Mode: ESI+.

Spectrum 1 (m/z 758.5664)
124.998=5;126.054=1;153.059=2;180.028=1;183.968=1;184.074=100 C5H15NO4P+;185.078=1;217.110=1;299.175=1;322.936=1;351.027=1;499.804=2;518.827=2;587.379=1;591.080=2;616.281=2;626.622=1;677.912=2;737.356=1;755.534=2;756.538=2;758.570=23 C42H81NO8P+ precursor
ID: phosphatidylcholine; PC 34:2; C42H80NO8P; [M+H]+. tR 417 s.

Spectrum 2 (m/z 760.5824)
97.028=2;113.021=2;116.946=2;125.000=6 C2H6O4P+;156.051=2;168.077=2;182.024=2;184.073=100 C5H15NO4P+;185.076=4;186.060=3;245.029=2;270.004=2;328.229=2;333.842=2;349.899=2;453.229=2;528.508=2;717.147=2;756.548=2;757.416=2;758.570=29;760.586=20 C42H83NO8P+ precursor
ID: PC 34:1, C42H82NO8P, [M+H]+; phosphatidylcholine by its class-specific fragments. tR 423 s.

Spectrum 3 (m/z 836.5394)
97.102=7;104.107=6;109.107=9;123.116=11 C9H15+;155.078=7;184.075=25;185.086=7;186.083=8;312.242=7;363.867=7;377.206=7 C18H34O6P+;385.276=11 C28H35N+•;581.114=8;649.515=21;650.523=11 C39H73NO4P+;651.530=100;652.543=47 C39H75NO4P+;653.465=7 C41H66O4P+;653.518=16;789.536=7;834.496=11;834.604=21
ID: Lipid: PS 40:6 (C46H78NO10P, [M+H]+). Sum composition; the individual chains are not resolved. tR 483 s.

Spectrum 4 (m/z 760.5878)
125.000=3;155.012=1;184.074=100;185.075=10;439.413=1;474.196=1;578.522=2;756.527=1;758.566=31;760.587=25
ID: Lipid: PC 34:1 (C42H82NO8P, [M+H]+). tR 510 s.

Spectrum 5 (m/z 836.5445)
117.068=5;119.084=9;135.117=7 C10H15+;145.100=7 C11H13+;155.019=5;164.162=5;184.073=28;207.996=6;249.261=8;268.837=5;341.309=9;449.851=4;538.765=5;649.521=10;651.535=100;652.536=57;653.546=17 C43H73O4+;654.547=15;655.558=9;833.646=5;834.605=16;836.542=32 C46H79NO10P+ precursor
ID: PS 40:6, C46H78NO10P, [M+H]+; phosphatidylserine by its class-specific fragments. tR 516 s.

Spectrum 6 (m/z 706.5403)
104.107=3;125.001=8;160.982=3;163.075=2;184.073=100 C5H15NO4P+;210.933=2;274.063=3;299.069=2;342.955=3;355.077=3;400.732=2;421.183=2;450.297=3;578.532=3;594.998=3;602.995=3;643.737=2;649.548=3;703.230=2;704.499=3;704.551=5;706.539=31 C38H77NO8P+ precursor
ID: PC 30:0, C38H76NO8P, [M+H]+; phosphatidylcholine by its class-specific fragments. Only the total of carbons and double bonds is known. tR 521 s.

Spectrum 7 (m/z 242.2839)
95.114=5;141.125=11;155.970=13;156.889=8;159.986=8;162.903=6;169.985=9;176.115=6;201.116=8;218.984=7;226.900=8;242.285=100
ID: Unassigned. tR 522 s.

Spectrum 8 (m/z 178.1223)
94.955=4;119.049=25 C8H7O+ (C3H9N lost);133.100=6 C10H13+ (CH3NO lost);137.096=7 C9H13O+ (C2H3N lost);153.946=7;171.986=5;178.122=100 C11H16NO+ precursor
ID: Composition C11H16NO+; not identified further. tR 529 s.

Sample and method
Instrument: maXis
Run type: pooled QC
Study: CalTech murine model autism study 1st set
